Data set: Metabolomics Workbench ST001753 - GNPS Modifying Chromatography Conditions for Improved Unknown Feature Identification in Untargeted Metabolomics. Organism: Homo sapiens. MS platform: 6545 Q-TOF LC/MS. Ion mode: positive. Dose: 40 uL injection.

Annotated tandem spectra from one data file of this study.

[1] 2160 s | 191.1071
117.0697  1000 C9H9+ (loss of C3H6O2)
145.1011  532 C11H13+ (loss of CH2O2)
107.0488  331 C7H7O+ (loss of C5H8O)
91.0541  228 C7H7+
118.0774  97
163.0751  90 C10H11O2+ (loss of C2H4)
119.0849  76 C9H11+ (loss of C3H4O2)
105.0696  75 C8H9+ (loss of C4H6O2)
130.0776  65
115.0538  59 C9H7+ (loss of C3H8O2)
What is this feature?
The ion is C12H15O2+. May be an in-source fragment. (p = 1.00)

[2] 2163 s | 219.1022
173.0959  1000 C12H13O+ (loss of CH2O2)
145.1013  781 C11H13+ (loss of C2H2O3)
163.0753  660 C10H11O2+ (loss of C3H4O)
155.0853  568 C12H11+ (loss of CH2O2 + H2O)
117.0694  293 C9H9+
107.0490  187 C7H7O+
219.1009  177 C13H15O3+ precursor
191.1060  104 C12H15O2+ (loss of CO)
146.0723  102 C10H10O+•
43.0185  71 C2H3O+
91.0541  70 C7H7+
158.0726  51
119.0848  51 C9H11+
131.0852  48 C10H11+ (loss of C3H4O3)
145.0654  46 C10H9O+ (loss of C3H6O2)
Identity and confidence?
The ion is C13H15O3+. (p = 1.00)

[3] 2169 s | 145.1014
117.0698  1000 C9H9+ (loss of C2H4)
115.0542  508 C9H7+ (loss of C2H6)
91.0545  506 C7H7+ (loss of C4H6)
105.0696  154 C8H9+ (loss of C3H4)
130.0779  141 C10H10+•
116.0621  106 C9H8+•
129.0703  106 C10H9+ (loss of CH4)
128.0612  59
57.9350  55
41.0392  54 C3H5+
145.1000  41 C11H13+ precursor
103.0535  41 C8H7+ (loss of C3H6)
Best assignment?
The ion is C11H13+. (p = 1.00)

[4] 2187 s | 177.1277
117.0696  1000 C9H9+ (loss of C3H8O)
91.0540  196 C7H7+ (loss of C5H10O)
115.0539  171 C9H7+ (loss of C3H10O)
55.0544  164 C4H7+
105.0700  82 C8H9+ (loss of C4H8O)
131.0857  81 C10H11+ (loss of C2H6O)
159.1154  71
129.0693  58 C10H9+ (loss of C2H8O)
79.0546  46 C6H7+ (loss of C6H10O)
119.0841  46
43.0553  41
What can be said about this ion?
The ion is C12H17O+. (p = 1.00)

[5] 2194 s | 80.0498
80.0495  1000 C5H6N+ precursor
53.0392  465 C4H5+ (loss of HCN)
78.0418  115
62.9633  47
51.0219  25
62.9808  19
What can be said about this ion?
The ion is C5H6N+. (p = 1.00)

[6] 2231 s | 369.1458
106.0651  1000 C7H8N+
200.0708  370 C12H10NO2+
120.0804  290 C8H10N+
176.0707  187 C10H10NO2+
305.1282  133 C19H17N2O2+ (loss of CH2O2 + H2O)
158.0599  122 C10H8NO+
254.1175  121 C16H16NO2+
369.1444  113 C20H21N2O5+ precursor
130.0648  84 C9H8N+
246.0765  82 C13H12NO4+
323.1390  73 C19H19N2O3+ (loss of CH2O2)
309.1239  70 C18H17N2O3+ (loss of C2H4O2)
208.1115  57 C15H14N+
166.0860  51 C9H12NO2+
351.1344  42 C20H19N2O4+ (loss of H2O)
What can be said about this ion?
Ion C20H21N2O5+, likely [M+H]+ of C20H20N2O5; structure open. Likely class: Carboxylic acids and derivatives. (p = 0.99).
Chance of each structure for C20H20N2O5 [M+H]+: O=C(O)CC(N=Cc1ccccc1)C(=O)NC(Cc1ccccc1)C(=O)O (in silico) (0.13); O=C(O)CC1NC(c2ccccc2)N(C(Cc2ccccc2)C(=O)O)C1=O (in silico) (0.05); other (0.82)

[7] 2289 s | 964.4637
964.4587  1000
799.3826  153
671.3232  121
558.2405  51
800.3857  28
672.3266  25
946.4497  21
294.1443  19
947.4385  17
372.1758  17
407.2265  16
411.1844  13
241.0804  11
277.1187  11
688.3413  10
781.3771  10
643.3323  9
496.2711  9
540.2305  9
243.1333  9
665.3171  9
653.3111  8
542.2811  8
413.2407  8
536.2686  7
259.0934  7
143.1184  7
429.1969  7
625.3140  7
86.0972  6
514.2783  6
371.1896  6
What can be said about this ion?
Not annotated.

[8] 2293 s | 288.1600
203.0695  1000 C12H11O3+ (loss of C5H11N)
137.0591  283 C8H9O2+
288.1581  278 C17H22NO3+ precursor
112.0745  77
175.0751  74 C11H11O2+
86.0968  45 C5H12N+
161.0571  43
What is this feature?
The ion is C17H22NO3+. Likely class: Phenols. (p = 1.00)

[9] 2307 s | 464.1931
288.1589  1000 C17H22NO3+
203.0695  251 C12H11O3+
464.1890  143 C23H30NO9+ precursor
289.1619  62
What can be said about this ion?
Ion C23H30NO9+, likely [M+H]+ of C23H29NO9; structure open. (p = 0.97).
Chance of each structure for C23H29NO9 [M+H]+: COc1cc(C=CC=CC(=O)N2CCCCC2)ccc1OC1OC(C(=O)O)C(O)C(O)C1O (in silico) (0.21); COc1ccc(C=CC=CC(=O)N2CCCCC2)cc1OC1OC(C(=O)O)C(O)C(O)C1O (in silico) (0.03); other (0.76)

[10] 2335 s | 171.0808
128.0615  1000 C10H8+•
171.0802  942 C12H11O+ precursor
156.0558  198 C11H8O+•
115.0535  67 C9H7+ (loss of C3H4O)
141.0701  51 C11H9+ (loss of CH2O)
Identity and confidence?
The ion is C12H11O+. (p = 1.00).
Chance of each structure for C12H12O2 [M+H-H2O]+: (6-methoxynaphthalen-2-yl)methanol, COc1ccc2cc(CO)ccc2c1 (0.10); other (0.90)

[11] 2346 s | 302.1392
201.0543  1000 C12H9O3+
85.0284  209 C4H5O2+
302.1378  159 C17H20NO4+ precursor
135.0435  89 C8H7O2+
171.0439  79 C11H7O2+
84.0812  58 C5H10N+
143.0484  51 C10H7O+
Best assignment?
The ion is C17H20NO4+. (p = 1.00)

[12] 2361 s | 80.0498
80.0495  1000 C5H6N+ precursor
53.0388  884 C4H5+ (loss of HCN)
78.0326  92
51.0233  59 C4H3+ (loss of CH3N)
52.0182  51 C3H2N+ (loss of C2H4)
Best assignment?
The ion is C5H6N+. (p = 0.99)

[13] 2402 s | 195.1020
135.0797  1000 C9H11O+ (loss of C2H4O2)
121.0642  456 C8H9O+ (loss of C3H6O2)
43.0180  408 C2H3O+
55.0179  313 C3H3O+
107.0854  280 C8H11+ (loss of C3H4O3)
79.0544  208 C6H7+
108.0569  197 C7H8O+•
109.0644  195 C7H9O+ (loss of C4H6O2)
117.0697  172 C9H9+ (loss of C2H6O3)
93.0701  168 C7H9+
91.0541  157 C7H7+
149.0951  153 C10H13O+ (loss of CH2O2)
105.0698  117 C8H9+ (loss of C3H6O3)
131.0852  93 C10H11+ (loss of CH2O2 + H2O)
87.0443  90 C4H7O2+
45.0342  88 C2H5O+
81.0696  86 C6H9+
95.0489  82 C6H7O+
55.0549  80 C4H7+
41.0390  66 C3H5+
159.0785  65
111.0450  61
69.0698  59 C5H9+
67.0538  58 C5H7+
81.0323  49
129.0684  48
69.0330  45 C4H5O+
122.0723  45
57.0348  41
Best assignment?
The ion is C11H15O3+. (p = 1.00)

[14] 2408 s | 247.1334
151.0746  1000 C9H11O2+ (loss of C6H8O)
203.1064  570 C13H15O2+ (loss of C2H4O)
229.1210  241
205.1210  165
81.0694  150 C6H9+
177.0893  96
123.0797  91 C8H11O+
191.1067  85 C12H15O2+ (loss of C3H4O)
188.0833  69
109.0638  63 C7H9O+
43.0180  53 C2H3O+
176.0825  52
121.0638  49 C8H9O+
79.0552  49
137.0592  49 C8H9O2+
88.0751  48
229.2320  48
135.0797  46 C9H11O+
131.0862  45 C10H11+
214.0978  44
163.1109  44 C11H15O+ (loss of C4H4O2)
139.0749  41 C8H11O2+
43.0543  40 C3H7+
175.1106  40 C12H15O+ (loss of C3H4O2)
Identity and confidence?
The ion is C15H19O3+. Likely class: Benzopyrans. (p = 1.00)

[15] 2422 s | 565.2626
389.2295  1000 C21H34NaO5+
565.2610  381 C27H42NaO11+ precursor
390.2324  122
199.0215  113 C6H8NaO6+
70.0656  47
419.2413  41
Annotation?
Ion C27H42NaO11+, likely [M+Na]+ of C27H42O11; structure open. (p = 0.97).
Chance of each structure for C27H42O11 [M+Na]+: Cortolone-3-glucuronide, CC12CC(OC3OC(C(=O)O)C(O)C(O)C3O)CCC1CCC1C2C(=O)CC2(C)C1CCC2(O)C(O)CO (0.21); CC12CCC(O)CC1CCC1C2C(O)CC2(C)C1CCC2(O)C(=O)COC1OC(C(=O)O)C(O)C(O)C1O (0.11); CC12CCC(OC3OC(C(=O)O)C(O)C(O)C3O)CC1CCC1C2C(O)CC2(C)C1CCC2(O)C(=O)CO (0.08); CC12CC(=O)C(OC3OC(C(=O)O)C(O)C(O)C3O)CC1CCC1C2C(O)CC2(C)C1CCC2(O)CCO (0.05); other (0.55)

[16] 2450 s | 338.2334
85.0283  1000 C4H5O2+
338.2317  364 C19H32NO4+ precursor
135.1168  286 C10H15+
60.0812  275 C3H10N+
93.0696  234 C7H9+
107.0849  110 C8H11+
95.0853  101 C7H11+
79.0543  89 C6H7+
159.1164  85 C12H15+
83.0487  82 C5H7O+
177.1269  63 C12H17O+
103.0386  61 C4H7O3+
81.0694  54 C6H9+
144.1009  43 C7H14NO2+
157.0493  41 C7H9O4+
Which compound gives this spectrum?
The ion is C19H32NO4+. (p = 1.00)

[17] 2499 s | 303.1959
123.0804  1000 C8H11O+
267.1739  773 C19H23O+ (loss of 2 H2O)
285.1847  730 C19H25O2+ (loss of H2O)
121.0654  707 C8H9O+
97.0647  661 C6H9O+
303.1931  595 C19H27O3+ precursor
225.1630  576 C17H21+ (loss of C2H6O3)
243.1131  484
145.1008  429 C11H13+
83.0480  353
185.1341  327
133.1012  259 C10H13+
163.1109  251 C11H15O+
175.1128  240
228.0887  239
67.0548  229
227.1421  221 C16H19O+ (loss of C3H8O2)
107.0875  204
225.1275  189 C16H17O+ (loss of C3H10O2)
143.0861  185 C11H11+
209.1293  182
239.1418  174 C17H19O+ (loss of C2H8O2)
105.0690  172 C8H9+
241.1561  170
243.1791  158
189.1254  152
99.0446  147
199.1088  145
159.1171  141 C12H15+
155.0811  137
249.1639  135 C19H21+ (loss of 3 H2O)
81.0706  133
285.1230  119
215.0810  119
135.1167  116
171.0778  116
What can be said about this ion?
Level 3: C19H26O3 | [M+H]+ | 4-Androsten-11beta-ol-3,17-dione or isomer | CC12CC(O)C3C(CCC4=CC(=O)CCC43C)C1CCC2=O

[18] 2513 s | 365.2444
219.1745  1000 C15H23O+
147.0764  345 C5H11N2O3+
130.0500  211 C5H8NO3+
220.1774  56
What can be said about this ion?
Ion C20H33N2O4+, likely [M+H]+ of C20H32N2O4; structure open. (p = 0.99).
Chance of each structure for C20H32N2O4 [M+H]+: CC(C)(C)c1cc(CNC(CCC(N)=O)C(=O)O)cc(C(C)(C)C)c1O (in silico) (0.22); other (0.78)
